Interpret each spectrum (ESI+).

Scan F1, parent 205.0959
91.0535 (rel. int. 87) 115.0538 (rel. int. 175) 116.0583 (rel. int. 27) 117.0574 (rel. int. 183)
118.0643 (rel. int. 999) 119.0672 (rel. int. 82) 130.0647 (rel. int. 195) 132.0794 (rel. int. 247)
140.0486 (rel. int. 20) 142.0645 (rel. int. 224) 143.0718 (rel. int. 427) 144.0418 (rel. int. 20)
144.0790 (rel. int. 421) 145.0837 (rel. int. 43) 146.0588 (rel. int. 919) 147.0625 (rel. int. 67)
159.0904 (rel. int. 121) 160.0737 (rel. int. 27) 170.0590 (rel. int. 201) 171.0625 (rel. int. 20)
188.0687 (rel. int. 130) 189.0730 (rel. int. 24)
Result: Peaks explained: 146.0588 C9H8NO+, 144.0790 C10H10N+, 118.0643 C8H8N+. Neutral formula C11H12N2O2 ([M+H]+); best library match Tryptophan, SMILES NC(Cc1c[nH]c2ccccc12)C(=O)O. RT = 60 s

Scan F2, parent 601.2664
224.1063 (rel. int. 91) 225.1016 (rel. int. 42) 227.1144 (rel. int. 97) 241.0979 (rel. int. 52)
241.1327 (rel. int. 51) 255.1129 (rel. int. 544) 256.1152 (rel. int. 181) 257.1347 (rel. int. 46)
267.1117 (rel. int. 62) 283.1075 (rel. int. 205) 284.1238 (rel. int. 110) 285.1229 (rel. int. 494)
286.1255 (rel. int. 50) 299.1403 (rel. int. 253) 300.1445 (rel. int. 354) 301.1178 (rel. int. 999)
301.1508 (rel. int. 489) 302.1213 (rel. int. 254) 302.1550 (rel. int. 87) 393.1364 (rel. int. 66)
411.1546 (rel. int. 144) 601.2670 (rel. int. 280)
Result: Assigned ions: 301.1508 C17H21N2O3+, 299.1403 C22H19O+, 255.1129 C20H15+. C33H37N4O7+; most likely C33H36N4O7 as [M+H]+. No structure assigned. Confidence 0.97. RT = 259 s

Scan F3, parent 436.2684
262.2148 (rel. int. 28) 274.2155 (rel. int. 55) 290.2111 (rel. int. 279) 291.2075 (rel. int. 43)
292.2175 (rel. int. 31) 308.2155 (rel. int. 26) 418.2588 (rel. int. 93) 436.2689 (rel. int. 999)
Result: Assigned ions: 418.2588 C24H36NO5+, 290.2111 C18H28NO2+. The ion is C24H38NO6+. Confidence 0.99. RT = 293 s

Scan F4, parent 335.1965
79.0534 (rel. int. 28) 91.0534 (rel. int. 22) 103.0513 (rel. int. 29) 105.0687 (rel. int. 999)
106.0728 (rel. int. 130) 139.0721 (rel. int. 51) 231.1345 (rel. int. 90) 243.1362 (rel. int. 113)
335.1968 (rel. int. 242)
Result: C19H23N6+; most likely C19H22N6 as [M+H]+. No structure assigned. Confidence 0.98. RT = 328 s.
Possible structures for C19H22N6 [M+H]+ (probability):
- 2-N,4-N-bis(2-phenylethyl)-1,3,5-triazine-2,4,6-triamine, Nc1nc(NCCc2ccccc2)nc(NCCc2ccccc2)n1 0.05
- Cc1ccccc1CNc1nc(N)nc(NCc2ccccc2C)n1 (in silico) 0.05
- Cc1ccc(CNc2nc(N)nc(NCc3ccc(C)cc3)n2)cc1 (in silico) 0.03
- not listed 0.87

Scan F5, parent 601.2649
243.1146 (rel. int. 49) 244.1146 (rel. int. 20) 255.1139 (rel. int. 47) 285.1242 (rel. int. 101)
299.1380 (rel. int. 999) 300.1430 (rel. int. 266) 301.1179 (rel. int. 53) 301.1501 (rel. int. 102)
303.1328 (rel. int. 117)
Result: The ion is C33H37N4O7+. Confidence 0.95. RT = 338 s

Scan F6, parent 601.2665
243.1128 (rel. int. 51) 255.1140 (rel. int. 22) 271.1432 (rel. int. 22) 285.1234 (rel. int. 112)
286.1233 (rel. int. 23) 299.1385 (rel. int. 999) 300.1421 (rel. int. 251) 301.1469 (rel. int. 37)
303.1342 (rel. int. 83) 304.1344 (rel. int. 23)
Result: The ion is C33H37N4O7+. Class: Tetrapyrroles and derivatives. Confidence 0.95. RT = 339 s

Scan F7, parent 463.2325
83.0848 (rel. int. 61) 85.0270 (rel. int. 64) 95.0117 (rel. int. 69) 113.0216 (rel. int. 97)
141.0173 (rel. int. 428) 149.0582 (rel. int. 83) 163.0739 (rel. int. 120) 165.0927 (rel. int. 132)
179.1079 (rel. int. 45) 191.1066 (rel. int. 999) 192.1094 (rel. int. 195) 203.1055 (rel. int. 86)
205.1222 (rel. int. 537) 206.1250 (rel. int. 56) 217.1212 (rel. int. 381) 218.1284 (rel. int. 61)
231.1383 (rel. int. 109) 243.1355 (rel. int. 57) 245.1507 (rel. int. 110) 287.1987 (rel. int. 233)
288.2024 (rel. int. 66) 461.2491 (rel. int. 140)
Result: Assigned ions: 205.1222 C13H17O2+, 191.1066 C12H15O2+. The ion is C25H35O8+. Confidence 0.98. RT = 360 s

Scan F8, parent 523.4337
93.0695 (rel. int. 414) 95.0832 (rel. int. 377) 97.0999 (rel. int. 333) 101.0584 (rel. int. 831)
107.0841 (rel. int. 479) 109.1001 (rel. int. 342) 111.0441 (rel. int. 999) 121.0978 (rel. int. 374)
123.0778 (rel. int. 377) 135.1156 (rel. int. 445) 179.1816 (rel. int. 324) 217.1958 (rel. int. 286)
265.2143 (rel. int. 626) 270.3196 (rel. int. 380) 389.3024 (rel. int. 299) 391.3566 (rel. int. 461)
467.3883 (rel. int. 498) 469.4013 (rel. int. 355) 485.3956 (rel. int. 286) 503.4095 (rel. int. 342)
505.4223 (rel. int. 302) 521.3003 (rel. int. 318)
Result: Ion formula probably C32H59O5+. Confidence 0.54. RT = 553 s

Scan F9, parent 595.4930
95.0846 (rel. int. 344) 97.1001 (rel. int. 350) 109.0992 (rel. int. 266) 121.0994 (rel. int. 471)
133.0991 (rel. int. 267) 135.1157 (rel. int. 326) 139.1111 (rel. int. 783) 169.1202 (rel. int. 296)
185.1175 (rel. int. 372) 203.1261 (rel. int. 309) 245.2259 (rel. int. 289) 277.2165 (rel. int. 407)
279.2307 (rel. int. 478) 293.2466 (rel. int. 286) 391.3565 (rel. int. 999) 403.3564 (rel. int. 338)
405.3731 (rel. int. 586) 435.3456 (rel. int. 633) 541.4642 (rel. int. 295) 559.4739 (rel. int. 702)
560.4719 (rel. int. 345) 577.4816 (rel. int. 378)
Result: The ion is C36H67O6+. Confidence 0.91. RT = 575 s

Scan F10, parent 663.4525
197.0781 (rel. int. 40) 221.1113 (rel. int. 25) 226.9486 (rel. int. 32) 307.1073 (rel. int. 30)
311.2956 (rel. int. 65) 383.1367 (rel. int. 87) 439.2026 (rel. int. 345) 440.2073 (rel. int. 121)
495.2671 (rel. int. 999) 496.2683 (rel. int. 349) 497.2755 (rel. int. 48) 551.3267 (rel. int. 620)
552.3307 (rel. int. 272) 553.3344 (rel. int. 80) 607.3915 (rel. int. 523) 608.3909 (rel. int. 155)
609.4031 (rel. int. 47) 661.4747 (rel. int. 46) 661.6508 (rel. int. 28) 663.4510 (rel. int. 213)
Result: C42H63O4P, seen as [M+H]+. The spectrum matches Tris(2,4-di-tert-butylphenyl)phosphate, CC(C)(C)c1ccc(OP(=O)(Oc2ccc(C(C)(C)C)cc2C(C)(C)C)Oc2ccc(C(C)(C)C)cc2C(C)(C)C)c(C(C)(C)C)c1 (MSI level 2). RT = 714 s

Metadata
Sample origin: Homo sapiens
Mass spectrometer: maXis
Preparation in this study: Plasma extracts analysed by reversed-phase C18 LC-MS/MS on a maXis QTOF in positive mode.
Material: blood plasma
Method: C18 reversed phase, positive mode, maXis QTOF
Study: ONR - Human-Plasma - QTOF
MassIVE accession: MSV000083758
